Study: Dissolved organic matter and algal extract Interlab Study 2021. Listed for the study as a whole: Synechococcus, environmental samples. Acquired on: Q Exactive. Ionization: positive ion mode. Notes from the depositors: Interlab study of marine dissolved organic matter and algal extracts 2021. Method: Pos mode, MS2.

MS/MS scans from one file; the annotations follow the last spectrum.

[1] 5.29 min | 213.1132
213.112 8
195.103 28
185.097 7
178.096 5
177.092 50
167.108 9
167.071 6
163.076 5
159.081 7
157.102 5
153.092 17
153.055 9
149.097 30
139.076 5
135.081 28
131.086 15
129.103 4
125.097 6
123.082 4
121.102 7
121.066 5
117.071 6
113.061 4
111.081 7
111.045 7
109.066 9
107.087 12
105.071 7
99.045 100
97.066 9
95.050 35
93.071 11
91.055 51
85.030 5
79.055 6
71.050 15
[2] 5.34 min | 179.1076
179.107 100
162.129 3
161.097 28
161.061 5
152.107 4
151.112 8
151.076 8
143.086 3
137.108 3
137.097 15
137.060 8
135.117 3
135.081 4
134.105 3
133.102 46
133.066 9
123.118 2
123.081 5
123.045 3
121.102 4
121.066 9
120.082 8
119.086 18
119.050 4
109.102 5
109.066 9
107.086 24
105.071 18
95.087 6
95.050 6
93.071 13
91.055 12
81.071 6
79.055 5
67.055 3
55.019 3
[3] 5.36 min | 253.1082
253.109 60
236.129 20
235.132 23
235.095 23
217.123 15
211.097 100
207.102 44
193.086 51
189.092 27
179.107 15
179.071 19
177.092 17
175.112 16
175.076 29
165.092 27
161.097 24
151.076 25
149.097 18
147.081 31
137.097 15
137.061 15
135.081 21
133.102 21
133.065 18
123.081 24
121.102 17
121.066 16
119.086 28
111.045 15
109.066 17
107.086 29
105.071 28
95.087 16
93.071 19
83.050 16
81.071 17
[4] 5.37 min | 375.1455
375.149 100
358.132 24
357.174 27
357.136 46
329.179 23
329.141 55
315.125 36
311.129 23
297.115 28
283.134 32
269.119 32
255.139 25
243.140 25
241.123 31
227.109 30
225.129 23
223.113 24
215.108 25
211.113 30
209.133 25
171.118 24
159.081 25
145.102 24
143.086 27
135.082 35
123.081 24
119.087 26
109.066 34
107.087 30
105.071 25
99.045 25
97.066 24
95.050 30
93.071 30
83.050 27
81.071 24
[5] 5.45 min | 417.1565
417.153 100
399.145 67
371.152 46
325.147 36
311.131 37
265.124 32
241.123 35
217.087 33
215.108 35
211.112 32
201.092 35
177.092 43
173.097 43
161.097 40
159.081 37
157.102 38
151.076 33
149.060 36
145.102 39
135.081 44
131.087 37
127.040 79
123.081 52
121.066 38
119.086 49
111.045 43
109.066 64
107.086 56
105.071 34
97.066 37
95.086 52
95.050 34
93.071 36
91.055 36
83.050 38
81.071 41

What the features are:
1 (213.1132): Likely formula C11H16O4 ([M+H]+, ion C11H17O4+).
Fragment ions: 71.050 C4H7O+; 79.055 C6H7+; 85.030 C4H5O2+; 91.055 C7H7+; 93.071 C7H9+; 95.050 C6H7O+; 97.066 C6H9O+; 99.045 C5H7O2+; 105.071 C8H9+; 107.087 C8H11+; 109.066 C7H9O+; 111.045 C6H7O2+; 111.081 C7H11O+; 113.061 C6H9O2+; 117.071 C9H9+ loss of C2H8O4; 121.066 C8H9O+ loss of C3H8O3; 125.097 C8H13O+ loss of C3H4O3; 131.086 C10H11+ loss of CH6O4; 139.076 C8H11O2+ loss of C3H6O2; 149.097 C10H13O+ loss of CH2O2 + H2O; 153.055 C8H9O3+ loss of C3H8O; 153.092 C9H13O2+ loss of C2H4O2; 159.081 C11H11O+ loss of 3 H2O; 163.076 C10H11O2+ loss of CH6O2; 167.071 C9H11O3+ loss of C2H6O; 167.108 C10H15O2+ loss of CH2O2; 177.092 C11H13O2+ loss of 2 H2O; 195.103 C11H15O3+ loss of H2O; 213.112 C11H17O4+ (precursor)
Structure candidates for C11H16O4 [M+H]+, most likely first: 1-(2-methyl-5-oxooxolan-2-yl)hexane-2,5-dione, CC(=O)CCC(=O)CC1(C)CCC(=O)O1, p=0.28; 4-[(2-methyl-5-oxooxolan-2-yl)methyl]pent-4-enoic acid, C=C(CCC(=O)O)CC1(C)CCC(=O)O1, p=0.04; other, p=0.68
2 (179.1076): Precursor ion composition C11H15O2+; no structure assigned. Possibly an in-source product of 3.
Fragment ions: 55.019 C3H3O+; 67.055 C5H7+; 79.055 C6H7+; 81.071 C6H9+ loss of C5H6O2; 91.055 C7H7+ loss of C4H8O2; 93.071 C7H9+ loss of C4H6O2; 95.050 C6H7O+ loss of C5H8O; 95.087 C7H11+ loss of C4H4O2; 105.071 C8H9+ loss of C3H6O2; 107.086 C8H11+ loss of C3H4O2; 109.066 C7H9O+ loss of C4H6O; 109.102 C8H13+ loss of C3H2O2; 119.050 C8H7O+ loss of C3H8O; 119.086 C9H11+ loss of C2H4O2; 121.066 C8H9O+ loss of C3H6O; 123.045 C7H7O2+ loss of C4H8; 123.118 C9H15+ loss of C2O2; 133.066 C9H9O+ loss of C2H6O; 135.117 C10H15+ loss of CO2; 137.060 C8H9O2+ loss of C3H6; 137.097 C9H13O+ loss of C2H2O; 143.086 C11H11+ loss of 2 H2O; 151.076 C9H11O2+ loss of C2H4; 151.112 C10H15O+ loss of CO; 161.097 C11H13O+ loss of H2O; 179.107 C11H15O2+ (precursor)
3 (253.1082): The ion is C13H17O5+.
Fragment ions: 81.071 C6H9+; 83.050 C5H7O+; 93.071 C7H9+; 95.087 C7H11+; 105.071 C8H9+; 107.086 C8H11+; 109.066 C7H9O+; 111.045 C6H7O2+; 119.086 C9H11+; 121.066 C8H9O+; 133.065 C9H9O+; 137.061 C8H9O2+; 137.097 C9H13O+; 147.081 C10H11O+; 149.097 C10H13O+; 151.076 C9H11O2+; 161.097 C11H13O+ loss of C2H4O4; 165.092 C10H13O2+ loss of C3H4O3; 175.076 C11H11O2+ loss of C2H6O3; 175.112 C12H15O+ loss of CH2O4; 177.092 C11H13O2+ loss of C2H4O3; 179.071 C10H11O3+ loss of C3H6O2; 179.107 C11H15O2+ loss of C2H2O3; 189.092 C12H13O2+ loss of CH2O2 + H2O; 193.086 C11H13O3+ loss of C2H4O2; 207.102 C12H15O3+ loss of CH2O2; 211.097 C11H15O4+ loss of C2H2O; 253.109 C13H17O5+ (precursor)
4 (375.1455): No annotation.
5 (417.1565): No confident match or formula.
